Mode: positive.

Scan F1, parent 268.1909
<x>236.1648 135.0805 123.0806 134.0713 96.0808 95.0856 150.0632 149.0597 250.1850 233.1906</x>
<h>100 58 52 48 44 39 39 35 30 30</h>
<ann>"C14H22NO2+ loss of CH4O" "C9H11O+ loss of C6H15NO2" "C8H11O+ loss of C7H15NO2" "" "" "C7H11+ loss of C8H15NO3" "" "" "" ""</ann>
Annotation: Ion formula C15H26NO3+; adduct and structure open. (p = 0.99). Elutes at 606 s.

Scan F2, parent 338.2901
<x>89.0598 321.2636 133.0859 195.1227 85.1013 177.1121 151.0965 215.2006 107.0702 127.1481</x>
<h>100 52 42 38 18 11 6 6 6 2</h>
<ann>"" "C17H37O5+ loss of NH3" "" "C8H19O5+ loss of C9H21N" "C6H13+" "" "C6H15O4+ loss of C11H25NO" "" "C4H11O3+" ""</ann>
Annotation: Likely formula C17H36O5 ([M+NH4]+, ion C17H40NO5+). Class: Organooxygen compounds. (p = 1.00). Elutes at 606 s.
Candidates for C17H36O5 [M+NH4]+, with the chance of each: 2-[2-[2-(2-nonoxyethoxy)ethoxy]ethoxy]ethanol, CCCCCCCCCOCCOCCOCCOCCO 34% | 2-[2-[2-[2-(7-methyloctoxy)ethoxy]ethoxy]ethoxy]ethanol, CC(C)CCCCCCOCCOCCOCCOCCO 6% | none of these 60%

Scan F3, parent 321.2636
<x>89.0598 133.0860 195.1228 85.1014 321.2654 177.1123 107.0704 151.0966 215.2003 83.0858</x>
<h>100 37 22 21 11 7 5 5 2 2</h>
<ann>"" "" "C8H19O5+ loss of C9H18" "C6H13+" "C17H37O5+ (precursor)" "" "C4H11O3+" "C6H15O4+ loss of C11H22O" "" ""</ann>
Annotation: Ion formula C17H37O5+; adduct and structure open. Class: Organooxygen compounds. (p = 1.00). Elutes at 606 s.

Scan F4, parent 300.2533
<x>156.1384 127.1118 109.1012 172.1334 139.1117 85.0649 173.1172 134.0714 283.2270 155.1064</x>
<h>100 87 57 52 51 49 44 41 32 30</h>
<ann>"C9H18NO+ loss of C8H16O2" "C8H15O+ loss of C9H19NO2" "C8H13+ loss of C9H21NO3" "C9H18NO2+ loss of C8H16O" "C9H15O+ loss of C8H19NO2" "C5H9O+" "C9H17O3+ loss of C8H17N" "" "C17H31O3+ loss of NH3" "C9H15O2+ loss of C8H19NO"</ann>
Annotation: Ion formula C17H34NO3+; adduct and structure open. (p = 0.99). Elutes at 607 s.

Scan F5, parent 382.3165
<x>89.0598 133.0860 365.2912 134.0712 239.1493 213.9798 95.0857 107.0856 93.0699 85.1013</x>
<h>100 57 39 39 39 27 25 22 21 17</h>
<ann>"C4H9O2+" "C6H13O3+" "" "" "C10H23O6+ loss of C9H21N" "" "C7H11+" "C8H11+" "C7H9+" "C6H13+"</ann>
Annotation: Likely formula C19H40O6 ([M+NH4]+, ion C19H44NO6+). Class: Organooxygen compounds. (p = 0.94). Elutes at 607 s.

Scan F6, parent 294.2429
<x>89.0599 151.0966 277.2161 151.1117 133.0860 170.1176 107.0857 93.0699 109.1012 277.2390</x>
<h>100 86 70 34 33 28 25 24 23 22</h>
<ann>"" "" "C18H29O2+ loss of NH3" "C10H15O+ loss of C8H17NO" "" "C9H16NO2+ loss of C9H16" "C8H11+ loss of C10H21NO2" "C7H9+" "C8H13+ loss of C10H19NO2" ""</ann>
Annotation: Ion formula C18H32NO2+; adduct and structure open. (p = 0.91). Elutes at 608 s.

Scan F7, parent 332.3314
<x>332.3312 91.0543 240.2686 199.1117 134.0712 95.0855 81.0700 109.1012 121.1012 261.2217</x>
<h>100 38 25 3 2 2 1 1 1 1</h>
<ann>"C23H42N+ (precursor)" "C7H7+" "C16H34N+ loss of C7H8" "" "" "C7H11+" "" "" "" ""</ann>
Annotation: Benzyl-dimethyl-tetradecylammonium, CCCCCCCCCCCCCC[N+](C)(C)Cc1ccccc1 or a close isomer (C23H42N, [M]+). Class: Benzene and substituted derivatives. (p = 0.96). Elutes at 608 s.
Candidates for C23H42N [M]+, with the chance of each: Benzyl-dimethyl-tetradecylammonium, CCCCCCCCCCCCCC[N+](C)(C)Cc1ccccc1 96% | none of these 4%

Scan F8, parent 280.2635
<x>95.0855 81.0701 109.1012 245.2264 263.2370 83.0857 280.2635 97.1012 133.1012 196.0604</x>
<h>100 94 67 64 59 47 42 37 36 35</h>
<ann>"C7H11+ loss of C11H23NO" "C6H9+ loss of C12H25NO" "C8H13+ loss of C10H21NO" "C18H29+ loss of H2O + NH3" "C18H31O+ loss of NH3" "C6H11+ loss of C12H23NO" "C18H34NO+ (precursor)" "C7H13+ loss of C11H21NO" "C10H13+ loss of C8H21NO" ""</ann>
Annotation: Ion formula C18H34NO+; adduct and structure open. (p = 0.99). Elutes at 610 s.

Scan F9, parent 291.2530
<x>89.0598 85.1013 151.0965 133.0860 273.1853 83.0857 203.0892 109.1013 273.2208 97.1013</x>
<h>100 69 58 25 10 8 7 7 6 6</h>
<ann>"" "C6H13+" "C6H15O4+ loss of C10H20" "" "" "C6H11+" "" "C8H13+ loss of C8H22O4" "" "C7H13+ loss of C9H22O4"</ann>
Annotation: Likely formula C16H34O4 ([M+H]+, ion C16H35O4+). Class: Organooxygen compounds. (p = 0.95). Elutes at 614 s.
Candidates for C16H34O4 [M+H]+, with the chance of each: 2-[2-(2-decoxyethoxy)ethoxy]ethanol, CCCCCCCCCCOCCOCCOCCO 30% | 2-[2-[2-(8-methylnonoxy)ethoxy]ethoxy]ethanol, CC(C)CCCCCCCOCCOCCOCCO 16% | 2-[2-[2-(7-methylnonoxy)ethoxy]ethoxy]ethanol, CCC(C)CCCCCCOCCOCCOCCO 6% | 2-[2-[2-(3-methylnonoxy)ethoxy]ethoxy]ethanol, CCCCCCC(C)CCOCCOCCOCCO 6% | none of these 42%

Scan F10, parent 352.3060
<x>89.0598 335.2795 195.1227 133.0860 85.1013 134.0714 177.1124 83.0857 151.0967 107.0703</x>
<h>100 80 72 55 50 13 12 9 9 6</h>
<ann>"" "C18H39O5+ loss of NH3" "C8H19O5+ loss of C10H23N" "" "C6H13+" "" "" "C6H11+" "C6H15O4+" "C4H11O3+"</ann>
Annotation: Likely formula C18H38O5 ([M+NH4]+, ion C18H42NO5+). (p = 0.97). Elutes at 614 s.
Candidates for C18H38O5 [M+NH4]+, with the chance of each: 2-[2-[2-(2-decoxyethoxy)ethoxy]ethoxy]ethanol, CCCCCCCCCCOCCOCCOCCOCCO 37% | 2-[2-[2-[2-(8-methylnonoxy)ethoxy]ethoxy]ethoxy]ethanol, CC(C)CCCCCCCOCCOCCOCCOCCO 5% | none of these 58%

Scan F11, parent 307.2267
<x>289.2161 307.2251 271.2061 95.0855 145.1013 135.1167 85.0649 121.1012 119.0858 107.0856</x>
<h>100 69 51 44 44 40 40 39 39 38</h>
<ann>"C19H29O2+ loss of H2O" "C19H31O3+ (precursor)" "C19H27O+ loss of 2 H2O" "C7H11+" "C11H13+ loss of C8H18O3" "C10H15+ loss of C9H16O3" "C5H9O+" "C9H13+ loss of C10H18O3" "C9H11+ loss of C10H20O3" "C8H11+"</ann>
Annotation: Ion formula C19H31O3+; adduct and structure open. (p = 1.00). Elutes at 615 s.
Candidates for C19H30O3 [M+H]+, with the chance of each: Oxandrolone, CC12COC(=O)CC1CCC1C2CCC2(C)C1CCC2(C)O 44% | none of these 56%

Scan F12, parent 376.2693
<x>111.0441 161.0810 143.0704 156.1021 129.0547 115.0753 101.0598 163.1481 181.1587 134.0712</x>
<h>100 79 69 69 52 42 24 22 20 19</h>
<ann>"C6H7O2+" "C7H13O4+" "C7H11O3+" "C8H14NO2+" "C6H9O3+" "C6H11O2+" "C5H9O2+" "C12H19+" "C12H21O+ loss of C7H17NO5" ""</ann>
Annotation: Ion formula C19H38NO6+; adduct and structure open. Class: Fatty Acyls. (p = 1.00). Elutes at 616 s.

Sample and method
Source given for the study: environmental samples
MS platform: Q Exactive
This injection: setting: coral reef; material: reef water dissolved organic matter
Project: Moorea2021 Diel PearlJam Recharge
Repository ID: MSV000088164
